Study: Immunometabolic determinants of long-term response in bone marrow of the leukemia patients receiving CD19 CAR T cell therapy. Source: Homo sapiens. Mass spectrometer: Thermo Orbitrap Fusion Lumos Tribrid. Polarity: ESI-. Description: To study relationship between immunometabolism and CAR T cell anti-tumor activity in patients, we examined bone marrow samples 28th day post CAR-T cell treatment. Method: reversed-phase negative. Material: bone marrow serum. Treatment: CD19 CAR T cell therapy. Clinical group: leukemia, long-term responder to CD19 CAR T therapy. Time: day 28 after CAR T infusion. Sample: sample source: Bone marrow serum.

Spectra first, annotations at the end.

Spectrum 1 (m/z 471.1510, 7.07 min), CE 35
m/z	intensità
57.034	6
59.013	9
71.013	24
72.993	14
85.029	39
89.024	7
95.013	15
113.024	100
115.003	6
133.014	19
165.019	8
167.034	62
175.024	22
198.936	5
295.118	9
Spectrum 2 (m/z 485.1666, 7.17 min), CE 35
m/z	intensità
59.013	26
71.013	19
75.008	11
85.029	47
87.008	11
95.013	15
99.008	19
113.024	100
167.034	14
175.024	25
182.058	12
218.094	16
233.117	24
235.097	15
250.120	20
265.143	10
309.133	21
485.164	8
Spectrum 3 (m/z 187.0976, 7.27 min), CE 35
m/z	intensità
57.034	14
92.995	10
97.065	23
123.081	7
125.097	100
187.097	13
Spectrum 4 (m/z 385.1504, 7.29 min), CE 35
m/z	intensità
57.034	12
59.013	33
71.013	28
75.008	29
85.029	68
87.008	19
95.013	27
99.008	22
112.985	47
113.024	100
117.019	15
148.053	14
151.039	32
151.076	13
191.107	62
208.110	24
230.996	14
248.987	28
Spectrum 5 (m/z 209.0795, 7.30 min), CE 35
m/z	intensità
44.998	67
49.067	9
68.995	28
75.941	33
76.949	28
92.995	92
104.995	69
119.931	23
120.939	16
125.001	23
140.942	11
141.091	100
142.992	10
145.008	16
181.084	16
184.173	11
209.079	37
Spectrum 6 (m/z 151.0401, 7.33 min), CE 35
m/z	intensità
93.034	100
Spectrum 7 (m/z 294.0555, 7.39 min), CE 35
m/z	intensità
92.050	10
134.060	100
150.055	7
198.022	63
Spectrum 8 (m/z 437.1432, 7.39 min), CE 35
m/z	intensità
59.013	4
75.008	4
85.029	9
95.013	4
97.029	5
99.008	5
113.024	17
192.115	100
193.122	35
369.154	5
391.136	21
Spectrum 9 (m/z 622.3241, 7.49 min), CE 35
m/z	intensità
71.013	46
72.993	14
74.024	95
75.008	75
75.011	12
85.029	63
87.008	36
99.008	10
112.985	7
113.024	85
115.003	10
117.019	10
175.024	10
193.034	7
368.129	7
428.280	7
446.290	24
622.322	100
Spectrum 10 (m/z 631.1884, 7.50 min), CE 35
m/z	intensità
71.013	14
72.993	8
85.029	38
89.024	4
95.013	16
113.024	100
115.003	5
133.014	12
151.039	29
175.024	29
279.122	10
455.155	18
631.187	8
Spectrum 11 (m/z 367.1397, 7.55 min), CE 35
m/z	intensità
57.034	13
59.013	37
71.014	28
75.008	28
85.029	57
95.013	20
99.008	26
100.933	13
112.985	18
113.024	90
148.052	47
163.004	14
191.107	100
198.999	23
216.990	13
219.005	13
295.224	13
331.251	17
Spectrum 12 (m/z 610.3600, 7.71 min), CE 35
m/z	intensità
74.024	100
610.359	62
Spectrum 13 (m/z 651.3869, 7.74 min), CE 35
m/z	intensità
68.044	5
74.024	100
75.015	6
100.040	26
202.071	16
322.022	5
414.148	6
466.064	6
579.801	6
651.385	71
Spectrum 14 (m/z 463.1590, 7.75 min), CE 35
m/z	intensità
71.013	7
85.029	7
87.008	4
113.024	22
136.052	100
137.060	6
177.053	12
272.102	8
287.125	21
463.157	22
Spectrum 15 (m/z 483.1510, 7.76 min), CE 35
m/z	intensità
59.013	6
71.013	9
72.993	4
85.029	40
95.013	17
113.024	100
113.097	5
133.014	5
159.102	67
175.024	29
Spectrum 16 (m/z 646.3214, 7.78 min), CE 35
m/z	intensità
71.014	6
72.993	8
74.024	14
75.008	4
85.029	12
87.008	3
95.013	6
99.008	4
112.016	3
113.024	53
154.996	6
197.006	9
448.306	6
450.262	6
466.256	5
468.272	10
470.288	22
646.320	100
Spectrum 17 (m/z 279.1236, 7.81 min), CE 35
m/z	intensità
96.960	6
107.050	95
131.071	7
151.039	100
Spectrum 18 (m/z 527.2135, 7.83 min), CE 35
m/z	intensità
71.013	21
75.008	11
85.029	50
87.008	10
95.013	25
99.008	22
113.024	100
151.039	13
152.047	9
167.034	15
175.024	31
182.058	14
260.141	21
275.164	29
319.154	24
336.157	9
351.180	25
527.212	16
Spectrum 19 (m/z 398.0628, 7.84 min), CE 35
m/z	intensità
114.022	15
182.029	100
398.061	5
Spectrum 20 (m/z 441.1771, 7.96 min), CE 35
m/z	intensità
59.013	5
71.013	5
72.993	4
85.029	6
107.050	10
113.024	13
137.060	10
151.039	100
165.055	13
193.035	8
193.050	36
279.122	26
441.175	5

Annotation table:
1 (471.1510): Ion C21H27O12-, likely [M-H]- of C21H28O12; structure open. (p = 0.97).
Peak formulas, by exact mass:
  57.034 C3H5O-
  59.013 C2H3O2-
  71.013 C3H3O2-
  72.993 C2HO3-
  85.029 C4H5O2-
  89.024 C3H5O3-
  95.013 C5H3O2-
  113.024 C5H5O3-
  115.003 C4H3O4-
  133.014 C4H5O5-
  165.019 C8H5O4-
  167.034 C8H7O4-
  175.024 C6H7O6-
  295.118 C15H19O6-
2 (485.1666): The ion is C22H29O12-.
Peak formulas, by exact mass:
  59.013 C2H3O2-
  71.013 C3H3O2-
  75.008 C2H3O3-
  85.029 C4H5O2-
  87.008 C3H3O3-
  95.013 C5H3O2-
  99.008 C4H3O3-
  113.024 C5H5O3-
  167.034 C8H7O4-
  175.024 C6H7O6-
  182.058 C9H10O4-•
  218.094 C13H14O3-•
  233.117 C14H17O3-
  235.097 C13H15O4-
  250.120 C14H18O4-•
  265.143 C15H21O4-
  309.133 C16H21O6-
  485.164 precursor
3 (187.0976): [M-H]- of Azelaic acid (C9H16O4); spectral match. O=C(O)CCCCCCCC(=O)O Ambiguous: Aspinonene (CC(O)C=CC(O)(CO)C1OC1C) fits too.
Peak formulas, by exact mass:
  57.034 C3H5O-
  97.065 C6H9O-
  123.081 C8H11O-
  125.097 C8H13O-
  187.097 precursor
4 (385.1504): Best ion formula, uncertain: C18H25O9-.
Peak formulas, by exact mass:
  57.034 C3H5O-
  59.013 C2H3O2-
  71.013 C3H3O2-
  75.008 C2H3O3-
  85.029 C4H5O2-
  87.008 C3H3O3-
  95.013 C5H3O2-
  99.008 C4H3O3-
  113.024 C5H5O3-
  117.019 C4H5O4-
  148.053 C9H8O2-•
  151.039 C8H7O3-
  151.076 C9H11O2-
  191.107 C12H15O2-
  208.110 C12H16O3-•
5 (209.0795): Ion C9H14NaO4-, likely [M+Na-2H]- of C9H16O4; structure open. Likely class: Fatty Acyls. This ion alone may not settle the call. (p = 0.93).
Peak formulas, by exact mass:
  44.998 CHO2-
  68.995 CH2NaO2-
  92.995 C3H2NaO2-
  104.995 C4H2NaO2-
  141.091 C8H13O2-
  181.084 C8H14NaO3-
  209.079 precursor
6 (151.0401): The ion is C8H7O3-.
Peak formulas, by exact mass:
  93.034 C6H5O-
7 (294.0555): Acetyl-sulfamethoxazole, CC(=O)Nc1ccc(S(=O)(=O)Nc2cc(C)on2)cc1 or a close isomer (C12H13N3O4S, [M-H]-).
Structure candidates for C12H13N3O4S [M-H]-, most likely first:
  Acetyl-sulfamethoxazole, CC(=O)Nc1ccc(S(=O)(=O)Nc2cc(C)on2)cc1: 0.46
  not listed: 0.54
Peak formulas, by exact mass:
  92.050 C6H6N-
  134.060 C8H8NO-
  150.055 C8H8NO2-
  198.022 C8H8NO3S-
8 (437.1432): The ion is C19H26NaO10-. This ion alone may not settle the call.
Peak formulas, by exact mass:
  59.013 C2H3O2-
  75.008 C2H3O3-
  85.029 C4H5O2-
  95.013 C5H3O2-
  97.029 C5H5O2-
  99.008 C4H3O3-
  113.024 C5H5O3-
  192.115 C12H16O2-•
  193.122 C12H17O2-
  369.154 C18H25O8-
  391.136 C18H24NaO8-
9 (622.3241): Ion C32H48NO11-, likely [M-H]- of C32H49NO11; structure open.
Peak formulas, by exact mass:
  71.013 C3H3O2-
  72.993 C2HO3-
  74.024 C2H4NO2-
  75.008 C2H3O3-
  85.029 C4H5O2-
  87.008 C3H3O3-
  99.008 C4H3O3-
  113.024 C5H5O3-
  115.003 C4H3O4-
  117.019 C4H5O4-
  175.024 C6H7O6-
  193.034 C6H9O7-
  622.322 precursor
10 (631.1884): Ion C27H35O17-, likely [M-H]- of C27H36O17; structure open.
Peak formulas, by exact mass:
  71.013 C3H3O2-
  72.993 C2HO3-
  85.029 C4H5O2-
  89.024 C3H5O3-
  95.013 C5H3O2-
  113.024 C5H5O3-
  115.003 C4H3O4-
  133.014 C4H5O5-
  151.039 C8H7O3-
  175.024 C6H7O6-
  279.122 C15H19O5-
  455.155 C21H27O11-
  631.187 precursor
11 (367.1397): Ion C18H23O8-, likely [M-H]- of C18H24O8; structure open.
Peak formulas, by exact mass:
  57.034 C3H5O-
  59.013 C2H3O2-
  71.014 C3H3O2-
  75.008 C2H3O3-
  85.029 C4H5O2-
  95.013 C5H3O2-
  99.008 C4H3O3-
  113.024 C5H5O3-
  148.052 C9H8O2-•
  191.107 C12H15O2-
12 (610.3600): Ion C32H52NO10-, likely [M-H]- of C32H53NO10; structure open. Likely class: Steroids and steroid derivatives.
Structure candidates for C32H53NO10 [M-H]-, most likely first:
  CC(CCC(=O)NCC(=O)O)C1CCC2C3CCC4CC(OC5OC(CO)C(O)C(O)C5O)CCC4(C)C3CC(O)C12C: 0.29
  CC(CCC(=O)NCC(=O)O)C1CCC2C3C(O)CC4CC(OC5OC(CO)C(O)C(O)C5O)CCC4(C)C3CCC12C (in silico): 0.07
  not listed: 0.64
Peak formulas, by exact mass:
  74.024 C2H4NO2-
  610.359 precursor
13 (651.3869): Ion C34H55N2O10-, likely [M-H]- of C34H56N2O10; structure open.
Structure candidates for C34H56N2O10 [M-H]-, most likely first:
  CC(=O)NC1C(OC2CC3CC(O)CCC3(C)C3CCC4(C)C(C(C)CCC(=O)NCC(=O)O)CCC4C23)OC(CO)C(O)C1O: 0.22
  CC(=O)NC1C(OC2CCC3(C)C(C2)CC(O)C2C3CCC3(C)C(C(C)CCC(=O)NCC(=O)O)CCC23)OC(CO)C(O)C1O: 0.19
  CC(=O)NC1C(OC2CCC3(C)C(CCC4C3CC(O)C3(C)C(C(C)CCC(=O)NCC(=O)O)CCC43)C2)OC(CO)C(O)C1O: 0.10
  not listed: 0.49
Peak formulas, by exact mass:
  74.024 C2H4NO2-
  100.040 C4H6NO2-
  202.071 C8H12NO5-
  651.385 precursor
14 (463.1590): Ion C21H28NaO10-, likely [M+Na-2H]- of C21H30O10; structure open. This ion alone may not settle the call.
Peak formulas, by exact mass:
  71.013 C3H3O2-
  85.029 C4H5O2-
  87.008 C3H3O3-
  113.024 C5H5O3-
  136.052 C8H8O2-•
  137.060 C8H9O2-
  177.053 C8H10NaO3-
  287.125 C15H20NaO4-
  463.157 precursor
15 (483.1510): Ion C22H27O12-, likely [M-H]- of C22H28O12; structure open. (p = 0.99).
Peak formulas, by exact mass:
  59.013 C2H3O2-
  71.013 C3H3O2-
  72.993 C2HO3-
  85.029 C4H5O2-
  95.013 C5H3O2-
  113.024 C5H5O3-
  113.097 C7H13O-
  133.014 C4H5O5-
  159.102 C8H15O3-
  175.024 C6H7O6-
16 (646.3214): Ion C32H49NNaO11-, likely [M+Na-2H]- of C32H51NO11; structure open. This ion alone may not settle the call. (p = 0.92).
Peak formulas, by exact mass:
  71.014 C3H3O2-
  72.993 C2HO3-
  74.024 C2H4NO2-
  75.008 C2H3O3-
  85.029 C4H5O2-
  87.008 C3H3O3-
  95.013 C5H3O2-
  99.008 C4H3O3-
  113.024 C5H5O3-
  154.996 C4H4NaO5-
  197.006 C6H6NaO6-
  450.262 C26H37NNaO4-
  466.256 C26H37NNaO5-
  468.272 C28H38NO5-
  470.288 C28H40NO5-
  646.320 precursor
17 (279.1236): The ion is C15H19O5-. Likely class: Benzene and substituted derivatives.
Peak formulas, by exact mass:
  107.050 C7H7O-
  131.071 C6H11O3-
  151.039 C8H7O3-
18 (527.2135): Ion C25H35O12-, likely [M-H]- of C25H36O12; structure open. (p = 0.99).
Peak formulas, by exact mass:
  71.013 C3H3O2-
  75.008 C2H3O3-
  85.029 C4H5O2-
  87.008 C3H3O3-
  95.013 C5H3O2-
  99.008 C4H3O3-
  113.024 C5H5O3-
  151.039 C8H7O3-
  167.034 C8H7O4-
  175.024 C6H7O6-
  182.058 C9H10O4-•
  260.141 C16H20O3-•
  275.164 C17H23O3-
  319.154 C18H23O5-
  351.180 C19H27O6-
  527.212 precursor
19 (398.0628): Ion C16H14F2N3O5S-, likely [M-H]- of C16H15F2N3O5S; structure open. Likely class: Benzimidazoles.
Structure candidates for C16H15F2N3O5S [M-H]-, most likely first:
  COc1ccnc(CS(=O)(=O)c2nc3ccc(OC(F)F)cc3[nH]2)c1OC: 0.53
  not listed: 0.47
Peak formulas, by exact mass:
  182.029 C5H9FNO3S-
  398.061 precursor
20 (441.1771): Ion C21H29O10-, likely [M-H]- of C21H30O10; structure open. (p = 0.99).
Peak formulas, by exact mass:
  59.013 C2H3O2-
  71.013 C3H3O2-
  72.993 C2HO3-
  85.029 C4H5O2-
  107.050 C7H7O-
  113.024 C5H5O3-
  137.060 C8H9O2-
  151.039 C8H7O3-
  165.055 C9H9O3-
  193.035 C6H9O7-
  193.050 C10H9O4-
  279.122 C15H19O5-
  441.175 precursor
